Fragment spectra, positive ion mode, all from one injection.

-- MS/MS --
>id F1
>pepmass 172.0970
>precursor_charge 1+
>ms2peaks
(57.0343,48) C3H5O+ / (60.0452,51) C2H6NO+ / (69.0342,120) C4H5O+ /
(71.0498,37) C4H7O+ / (85.0653,161) C5H9O+ (C3H5NO2 lost) / (95.0496,73) C6H7O+ (C2H7NO2 lost) /
(96.0448,868) C5H6NO+ (C3H8O2 lost) / (98.0605,88) C5H8NO+ (C3H6O2 lost) / (110.0604,105) C6H8NO+ (C2H6O2 lost) /
(112.0760,121) C6H10NO+ (C2H4O2 lost) / (113.0600,689) C6H9O2+ (C2H5NO lost) / (125.9612,36) /
(130.0864,35) C6H12NO2+ (C2H2O lost) / (131.0704,62) C6H11O3+ (C2H3N lost) / (148.9771,135) /
(154.0863,313) C8H12NO2+ (H2O lost) / (172.0970,999) C8H14NO3+ (precursor)
Interpretation: Ion formula C8H14NO3+; adduct and structure open. (p = 0.99). tR 131 s.

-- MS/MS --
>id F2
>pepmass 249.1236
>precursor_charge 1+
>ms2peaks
(56.9657,12) / (81.0706,11) C6H9+ / (86.0969,8) C5H12N+ /
(95.0859,9) C7H11+ / (105.0703,13) C8H9+ / (107.0858,12) C8H11+ /
(111.0443,10) C6H7O2+ / (119.0858,9) C9H11+ / (127.0393,12) C6H7O3+ /
(131.0857,10) C10H11+ / (133.0651,12) C9H9O+ / (143.0862,8) C11H11+ /
(147.0806,13) C10H11O+ / (159.0802,8) C11H11O+ (C2H6N2O2 lost) / (161.0596,12) C10H9O2+ (C3H8N2O lost) /
(161.0962,19) C11H13O+ (C2H4N2O2 lost) / (163.0870,8) C9H11N2O+ (C4H6O2 lost) / (175.0751,18) C11H11O2+ (C2H6N2O lost) /
(175.1119,8) C12H15O+ (CH2N2O2 lost) / (189.0667,10) C10H9N2O2+ (C3H8O lost) / (189.0879,13) /
(189.1277,8) / (203.0674,11) / (203.1212,18) /
(204.1023,8) C12H14NO2+ (CH3NO lost) / (205.1336,23) C12H17N2O+ (CO2 lost) / (217.0967,9) /
(221.0701,11) / (221.0941,13) / (221.1306,16) /
(231.0391,11) / (231.0800,30) / (231.1144,71) C13H15N2O2+ (H2O lost) /
(232.0963,14) / (232.1331,22) / (249.1238,999) C13H17N2O3+ (precursor)
Interpretation: Ion formula C13H17N2O3+; adduct and structure open. (p = 1.00). tR 128 s.

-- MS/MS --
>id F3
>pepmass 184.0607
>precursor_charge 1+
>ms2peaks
(106.0291,62) C6H4NO+ (C2H6O3 lost) / (124.0395,51) C6H6NO2+ (C2H4O2 lost) / (124.0760,72) /
(142.0500,694) C6H8NO3+ (C2H2O lost) / (142.0861,48) / (152.1071,215) /
(170.0449,999) C7H8NO4+ (CH2 lost) / (184.0607,290) C8H10NO4+ (precursor)
Interpretation: Likely formula C8H9NO4 ([M+H]+, ion C8H10NO4+). (p = 0.98). tR 124 s.
Ranked candidates for C8H9NO4 [M+H]+: methyl 5-(dihydroxymethyl)pyridine-2-carboxylate, COC(=O)c1ccc(C(O)O)cn1, p=0.16 | none of these, p=0.84

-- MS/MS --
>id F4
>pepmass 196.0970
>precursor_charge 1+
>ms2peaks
(119.0495,154) C8H7O+ (C2H7NO2 lost) / (136.0759,999) C8H10NO+ tyrosine immonium / (137.0598,455) C8H9O2+ (C2H5NO lost) /
(147.0442,109) C9H7O2+ (CH7NO lost) / (178.0859,52) / (179.0704,255) C10H11O3+ (NH3 lost) /
(182.0450,42) / (196.0970,117) C10H14NO3+ (precursor)
Interpretation: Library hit: Tyrosine methyl ester; C10H13NO3; [M+H]+; C(=O)(OC)C(N)Cc1ccc(O)cc1. tR 123 s.

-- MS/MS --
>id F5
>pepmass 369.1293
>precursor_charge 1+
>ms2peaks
(70.0659,37) C4H8N+ / (95.0495,32) C6H7O+ / (110.0603,37) C6H8NO+ /
(136.0760,35) C8H10NO+ / (175.0881,33) C10H11N2O+ / (187.0755,36) C12H11O2+ /
(189.0910,33) C12H13O2+ / (211.1079,34) C10H15N2O3+ / (216.1029,31) C13H14NO2+ /
(217.0864,33) C13H13O3+ / (247.1091,66) C13H15N2O3+ / (257.0930,46) C14H13N2O3+ /
(261.1237,73) C14H17N2O3+ / (273.0851,53) / (275.1024,81) /
(279.1328,33) / (287.0984,31) / (289.1174,56) /
(290.1033,38) C15H16NO5+ (CH5NO3 lost) / (291.0981,130) C14H15N2O5+ (C2H6O3 lost) / (293.1123,36) /
(305.1110,106) C12H19NO8+• / (306.0963,44) / (307.1295,100) C15H19N2O5+ (CH2O3 lost) /
(309.1075,43) / (319.0934,160) C15H15N2O6+ (CH6O2 lost) / (323.1227,110) /
(325.1377,33) / (333.1065,161) / (334.0915,33) /
(337.1032,118) C15H17N2O7+ (CH4O lost) / (351.0811,37) / (351.1189,748) C16H19N2O7+ (H2O lost) /
(351.1579,68) / (352.1017,58) / (369.1288,999) C16H21N2O8+ (precursor)
Interpretation: Likely formula C16H20N2O8 ([M+H]+, ion C16H21N2O8+). (p = 0.84). tR 118 s.

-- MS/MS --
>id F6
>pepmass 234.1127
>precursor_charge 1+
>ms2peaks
(56.9655,17) / (59.0499,10) C3H7O+ / (60.0450,11) C2H6NO+ /
(70.0657,12) C4H8N+ / (74.0608,19) C3H8NO+ / (83.0498,14) C5H7O+ /
(84.0448,9) C4H6NO+ / (84.9603,26) / (86.0968,20) C5H12N+ /
(97.0652,11) C6H9O+ / (98.0604,11) C5H8NO+ / (111.0444,11) C6H7O2+ /
(113.0601,14) C6H9O2+ / (116.0708,13) C5H10NO2+ / (118.0864,19) C5H12NO2+ /
(124.0760,10) C7H10NO+ / (126.0548,12) C6H8NO2+ / (142.0498,16) C6H8NO3+ (C7H8 lost) /
(142.0863,11) C7H12NO2+ (C6H4O lost) / (160.0607,9) / (174.0912,10) C11H12NO+ (C2H4O2 lost) /
(184.0970,12) C9H14NO3+ (C4H2 lost) / (188.1072,201) C12H14NO+ (CH2O2 lost) / (190.0862,9) C11H12NO2+ (C2H4O lost) /
(190.1228,38) C12H16NO+ (CO2 lost) / (202.1078,9) / (206.0812,13) C11H12NO3+ (C2H4 lost) /
(206.1173,32) C12H16NO2+ (CO lost) / (210.9507,50) / (216.0482,28) /
(216.0668,10) / (216.1019,56) C13H14NO2+ (H2O lost) / (216.1210,10) /
(216.1390,10) / (228.9613,72) / (234.1126,999) C13H16NO3+ (precursor)
Interpretation: Ion formula C13H16NO3+; adduct and structure open. (p = 0.99). tR 127 s.

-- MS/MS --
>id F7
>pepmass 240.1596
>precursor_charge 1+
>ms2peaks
(56.9656,22) / (60.0451,13) C2H6NO+ / (70.0658,21) C4H8N+ /
(82.0657,14) C5H8N+ / (84.0450,15) C4H6NO+ / (84.0814,17) C5H10N+ /
(84.9604,15) / (95.0494,13) C6H7O+ / (98.0604,16) C5H8NO+ /
(103.0393,32) C4H7O3+ / (111.0441,13) C6H7O2+ / (120.0811,295) C8H10N+ /
(124.0760,17) C7H10NO+ / (140.1071,14) C8H14NO+ / (142.0864,32) C7H12NO2+ (C6H10O lost) /
(148.0753,14) / (152.0705,20) C8H10NO2+ (C5H12O lost) / (152.1069,13) C9H14NO+ (C4H8O2 lost) /
(162.0917,19) C10H12NO+ (C3H10O2 lost) / (166.0859,32) C9H12NO2+ (C4H10O lost) / (166.1230,15) C10H16NO+ (C3H6O2 lost) /
(178.0862,20) C10H12NO2+ (C3H10O lost) / (180.0647,27) / (180.1011,33) /
(180.1384,17) C11H18NO+ (C2H4O2 lost) / (194.0808,34) / (194.1187,31) C11H16NO2+ (C2H6O lost) /
(194.1539,14) C12H20NO+ (CH2O2 lost) / (204.1024,14) / (208.0598,22) /
(208.0973,18) / (222.0764,45) / (222.1106,52) /
(222.1478,67) / (234.9615,23) / (240.1595,999) C13H22NO3+ (precursor)
Interpretation: Ion formula C13H22NO3+; adduct and structure open. (p = 0.99). tR 126 s.

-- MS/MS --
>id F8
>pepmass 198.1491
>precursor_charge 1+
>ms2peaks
(56.9656,10) / (71.0610,24) / (81.0706,9) C6H9+ /
(84.0813,56) C5H10N+ / (85.0653,16) C5H9O+ / (93.0702,10) C7H9+ /
(96.0448,11) C5H6NO+ / (110.0603,16) C6H8NO+ (C5H12O lost) / (112.0759,10) C6H10NO+ (C5H10O lost) /
(116.0710,21) C5H10NO2+ (C6H10 lost) / (121.0651,9) C8H9O+ (C3H11NO lost) / (124.0400,10) /
(124.0759,45) C7H10NO+ (C4H10O lost) / (124.1125,11) C8H14N+ (C3H6O2 lost) / (128.0459,10) /
(136.1205,9) / (138.0550,30) / (138.0914,33) C8H12NO+ (C3H8O lost) /
(138.1279,121) C9H16N+ (C2H4O2 lost) / (139.0750,9) C8H11O2+ (C3H9N lost) / (151.0630,16) /
(152.0697,15) / (152.1068,10) C9H14NO+ (C2H6O lost) / (152.1433,14) C10H18N+ (CH2O2 lost) /
(156.0657,11) / (156.1021,50) C8H14NO2+ (C3H6 lost) / (166.0496,14) /
(166.0864,110) / (174.9851,96) / (180.0658,13) /
(180.0874,19) / (180.1027,21) / (180.1380,37) C11H18NO+ (H2O lost) /
(184.0250,13) / (185.0556,14) / (198.1489,999) C11H20NO2+ (precursor)
Interpretation: Ion formula C11H20NO2+; adduct and structure open. (p = 0.99). tR 142 s.

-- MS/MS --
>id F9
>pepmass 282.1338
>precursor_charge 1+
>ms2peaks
(71.0499,12) C4H7O+ / (72.0815,22) C4H10N+ / (74.0243,97) C2H4NO2+ /
(80.0500,18) C5H6N+ / (93.0702,13) C7H9+ / (94.0655,19) C6H8N+ /
(105.0701,16) C8H9+ / (107.0860,15) C8H11+ / (111.0807,22) C7H11O+ /
(126.0555,23) C6H8NO2+ / (131.0857,15) C10H11+ / (132.0811,12) C9H10N+ /
(149.0963,79) C10H13O+ / (151.0755,89) C9H11O2+ / (160.0756,32) C10H10NO+ /
(161.0963,12) C11H13O+ / (164.0706,12) C9H10NO2+ / (170.0814,21) C8H12NO3+ /
(172.0602,12) C7H10NO4+ / (176.1071,26) C11H14NO+ / (178.0864,124) C10H12NO2+ /
(190.1227,13) C12H16NO+ (C2H4O4 lost) / (191.1067,50) C12H15O2+ (C2H5NO3 lost) / (194.1177,101) C11H16NO2+ (C3H4O3 lost) /
(206.0817,19) C11H12NO3+ (C3H8O2 lost) / (218.0823,14) C12H12NO3+ (C2H8O2 lost) / (218.1172,34) C13H16NO2+ (CH2O2 + H2O lost) /
(222.1123,38) C12H16NO3+ (C2H4O2 lost) / (224.0918,152) C11H14NO4+ (C3H6O lost) / (236.0909,12) /
(236.1281,277) C13H18NO3+ (CH2O2 lost) / (240.1228,61) C12H18NO4+ (C2H2O lost) / (246.1324,37) /
(264.0829,25) / (264.1189,39) / (282.1341,999) C14H20NO5+ (precursor)
Interpretation: Likely formula C14H19NO5 ([M+H]+, ion C14H20NO5+). Class: Carboxylic acids and derivatives. (p = 0.95). tR 119 s.
Ranked candidates for C14H19NO5 [M+H]+: CC(=O)C=CC=C(C)C1CNC(C(=O)O)C1CC(=O)O (in silico), p=0.22 | none of these, p=0.78

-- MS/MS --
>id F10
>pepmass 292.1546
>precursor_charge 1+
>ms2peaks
(60.0451,10) C2H6NO+ / (70.0657,11) C4H8N+ / (74.0607,12) C3H8NO+ /
(83.0497,10) C5H7O+ / (84.0449,14) C4H6NO+ / (84.0814,14) C5H10N+ /
(94.0656,9) C6H8N+ / (96.0813,55) C6H10N+ / (99.0447,13) C5H7O2+ /
(110.0969,31) C7H12N+ / (111.0443,11) C6H7O2+ / (112.0758,12) C6H10NO+ /
(119.0853,13) C9H11+ / (126.0551,10) C6H8NO2+ / (127.0392,16) C6H7O3+ /
(136.0757,10) C8H10NO+ / (138.0550,11) C7H8NO2+ / (138.0910,13) C8H12NO+ /
(139.0390,11) C7H7O3+ / (156.1023,12) C8H14NO2+ / (159.0655,66) C7H11O4+ /
(175.0868,12) / (190.0863,11) C11H12NO2+ / (221.0933,13) /
(228.1388,18) C15H18NO+ (CH2O2 + H2O lost) / (230.1001,16) / (246.1089,16) /
(246.1496,11) C15H20NO2+ (CH2O2 lost) / (247.0941,20) / (256.1336,12) C16H18NO2+ (2 H2O lost) /
(260.1509,13) / (264.0869,12) / (274.1128,27) /
(274.1444,151) C16H20NO3+ (H2O lost) / (275.1390,12) / (292.1548,999) C16H22NO4+ (precursor)
Interpretation: Ion formula C16H22NO4+; adduct and structure open. (p = 0.97). tR 135 s.

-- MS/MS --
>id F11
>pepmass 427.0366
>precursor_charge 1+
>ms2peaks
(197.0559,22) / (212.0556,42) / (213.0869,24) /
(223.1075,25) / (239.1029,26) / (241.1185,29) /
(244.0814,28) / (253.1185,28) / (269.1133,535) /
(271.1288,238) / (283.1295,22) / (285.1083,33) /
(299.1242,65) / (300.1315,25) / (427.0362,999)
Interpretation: No annotation. tR 122 s.

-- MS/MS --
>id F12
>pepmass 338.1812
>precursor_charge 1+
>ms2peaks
(60.0451,58) C2H6NO+ / (70.0295,90) C3H4NO+ / (70.0660,74) C4H8N+ /
(72.0451,60) C3H6NO+ / (74.0608,123) C3H8NO+ / (82.0658,58) C5H8N+ /
(83.0497,62) C5H7O+ / (84.0449,133) C4H6NO+ / (84.0812,59) C5H10N+ /
(85.0290,108) C4H5O2+ / (86.0970,82) C5H12N+ / (87.0447,166) C4H7O2+ /
(88.0400,59) C3H6NO2+ / (98.0604,143) C5H8NO+ / (100.0762,66) C5H10NO+ /
(110.0605,90) C6H8NO+ / (111.0443,63) C6H7O2+ / (116.0709,126) C5H10NO2+ /
(120.0812,67) C8H10N+ / (128.0710,131) C6H10NO2+ / (130.0863,109) C6H12NO2+ /
(138.0551,60) C7H8NO2+ / (142.0864,149) C7H12NO2+ / (146.0813,297) C6H12NO3+ /
(160.0970,999) C7H14NO3+ / (216.1022,59) / (260.0891,76) /
(274.1091,69) / (278.1049,69) / (292.0824,85) /
(292.1204,132) / (302.1049,71) / (306.1556,260) C13H24NO7+ (CH4O lost) /
(320.0764,94) / (320.1182,280) / (321.1075,88)
Interpretation: Likely formula C14H27NO8 ([M+H]+, ion C14H28NO8+). (p = 0.95). tR 139 s.

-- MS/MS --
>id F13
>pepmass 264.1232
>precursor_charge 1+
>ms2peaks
(84.0450,38) C4H6NO+ / (85.0288,16) C4H5O2+ / (110.0604,13) C6H8NO+ /
(111.0446,16) C6H7O2+ / (112.0395,13) C5H6NO2+ / (126.0553,69) C6H8NO2+ /
(128.0709,17) C6H10NO2+ / (144.0656,15) C6H10NO3+ / (154.0500,95) C7H8NO3+ /
(154.0854,14) / (155.0341,18) C7H7O4+ / (172.0610,29) C7H10NO4+ (C7H8 lost) /
(190.0857,17) / (200.1068,15) C13H14NO+ (CH2O2 + H2O lost) / (203.0941,21) /
(204.1007,17) / (214.0711,24) / (214.1071,18) C10H16NO4+ (C4H2 lost) /
(218.0836,16) / (218.1177,95) C13H16NO2+ (CH2O2 lost) / (219.1124,16) /
(220.1324,27) / (228.1021,39) C14H14NO2+ (2 H2O lost) / (232.0800,27) /
(246.0768,14) / (246.1123,315) C14H16NO3+ (H2O lost) / (246.1491,16) /
(264.1234,999) C14H18NO4+ (precursor)
Interpretation: Ion formula C14H18NO4+; adduct and structure open. (p = 1.00). tR 126 s.

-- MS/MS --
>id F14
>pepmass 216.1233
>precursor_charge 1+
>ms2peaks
(60.0452,48) C2H6NO+ / (70.0658,47) C4H8N+ / (83.0498,41) C5H7O+ /
(85.0653,89) C5H9O+ / (97.0652,62) C6H9O+ / (98.0605,999) C5H8NO+ /
(100.0762,40) C5H10NO+ / (112.0760,48) C6H10NO+ / (113.0601,402) C6H9O2+ /
(124.0760,188) C7H10NO+ (C3H8O3 lost) / (125.0600,330) C7H9O2+ (C3H9NO2 lost) / (139.0756,55) C8H11O2+ (C2H7NO2 lost) /
(140.0708,849) C7H10NO2+ (C3H8O2 lost) / (142.0864,221) C7H12NO2+ (C3H6O2 lost) / (156.1021,442) C8H14NO2+ (C2H4O2 lost) /
(157.0863,82) C8H13O3+ (C2H5NO lost) / (166.0864,212) C9H12NO2+ (CH6O2 lost) / (172.0970,167) C8H14NO3+ (C2H4O lost) /
(184.0970,218) C9H14NO3+ (CH4O lost) / (216.1215,344) C10H18NO4+ (precursor)
Interpretation: Ion formula C10H18NO4+; adduct and structure open. (p = 1.00). tR 141 s.

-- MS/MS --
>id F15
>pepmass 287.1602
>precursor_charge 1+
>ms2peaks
(60.0452,137) C2H6NO+ / (70.0658,44) C4H8N+ / (82.0657,92) C5H8N+ /
(83.0497,222) C5H7O+ / (84.0450,275) C4H6NO+ / (86.0605,50) C4H8NO+ /
(86.0970,60) C5H12N+ / (98.0605,93) C5H8NO+ / (100.0762,65) C5H10NO+ /
(101.0602,44) C5H9O2+ / (110.0604,181) C6H8NO+ / (111.0444,410) C6H7O2+ /
(118.0866,310) C5H12NO2+ / (126.0552,304) C6H8NO2+ / (127.0862,43) C6H11N2O+ /
(128.0709,506) C6H10NO2+ / (144.0659,53) C6H10NO3+ / (151.0867,43) C8H11N2O+ /
(152.0707,177) C8H10NO2+ / (169.0974,64) C8H13N2O2+ / (170.0813,999) C8H12NO3+ /
(227.1032,58) C10H15N2O4+ (C3H8O lost)
Interpretation: Ion formula C13H23N2O5+; adduct and structure open. (p = 0.98). tR 130 s.

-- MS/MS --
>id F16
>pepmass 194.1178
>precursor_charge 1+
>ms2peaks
(56.9656,11) / (58.0659,24) C3H8N+ / (91.0546,6) C7H7+ /
(100.1129,7) / (106.0654,11) C7H8N+ (C4H8O2 lost) / (110.0603,6) C6H8NO+ (C5H8O lost) /
(120.0809,10) C8H10N+ (C3H6O2 lost) / (121.0888,32) C8H11N+• / (124.0760,9) C7H10NO+ (C4H6O lost) /
(134.0600,12) C8H8NO+ (C3H8O lost) / (134.0964,16) C9H12N+ (C2H4O2 lost) / (135.0436,50) C8H7O2+ (C3H9N lost) /
(147.1171,16) / (148.0753,15) C9H10NO+ (C2H6O lost) / (148.1121,58) C10H14N+ (CH2O2 lost) /
(149.0597,5) C9H9O2+ (C2H7N lost) / (150.0911,7) C9H12NO+ (C2H4O lost) / (152.0707,12) C8H10NO2+ (C3H6 lost) /
(162.0548,17) / (162.0914,20) C10H12NO+ (CH4O lost) / (166.0501,6) /
(166.0861,37) C9H12NO2+ (C2H4 lost) / (170.9734,9) / (171.0508,9) /
(176.0347,5) / (176.0704,50) / (176.1070,118) C11H14NO+ (H2O lost) /
(176.1434,6) / (189.0609,54) / (194.1176,999) C11H16NO2+ (precursor)
Interpretation: Ion formula C11H16NO2+; adduct and structure open. (p = 1.00). tR 129 s.

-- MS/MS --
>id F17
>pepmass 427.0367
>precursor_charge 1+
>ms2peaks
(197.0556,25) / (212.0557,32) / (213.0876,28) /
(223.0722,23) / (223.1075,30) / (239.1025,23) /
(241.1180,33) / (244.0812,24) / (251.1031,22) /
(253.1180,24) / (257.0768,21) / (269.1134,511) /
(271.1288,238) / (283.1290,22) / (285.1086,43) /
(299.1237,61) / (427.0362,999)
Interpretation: Unassigned. tR 132 s.

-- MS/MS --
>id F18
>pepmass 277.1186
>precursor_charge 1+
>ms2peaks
(56.0502,31) C3H6N+ / (58.0659,30) C3H8N+ / (72.0816,26) C4H10N+ /
(74.0607,227) C3H8NO+ / (84.0449,148) C4H6NO+ / (116.0709,145) C5H10NO2+ /
(144.0656,234) C6H10NO3+ / (158.0813,56) C7H12NO3+ / (159.0651,35) C7H11O4+ /
(176.0919,595) / (184.0606,48) C8H10NO4+ (C6H7N lost) / (185.0946,26) /
(217.1183,63) / (231.1133,613) C13H15N2O2+ (CH2O2 lost) / (232.1343,25) /
(233.1289,38) C13H17N2O2+ (CO2 lost) / (235.1689,26) / (245.1108,26) /
(259.0719,35) / (259.1079,602) C14H15N2O3+ (H2O lost) / (260.1263,31) /
(277.1185,999) C14H17N2O4+ (precursor)
Interpretation: Ion formula C14H17N2O4+; adduct and structure open. (p = 0.99). tR 125 s.

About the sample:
Source given for the study: dissolved organic matter
Mass spectrometer: Q Exactive Plus
Preparation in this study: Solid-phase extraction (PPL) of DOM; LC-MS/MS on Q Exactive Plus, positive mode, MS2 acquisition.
Material: dissolved organic matter, PPL extract
Dataset: NIOZ data for DOM interlaboratory study
Accession: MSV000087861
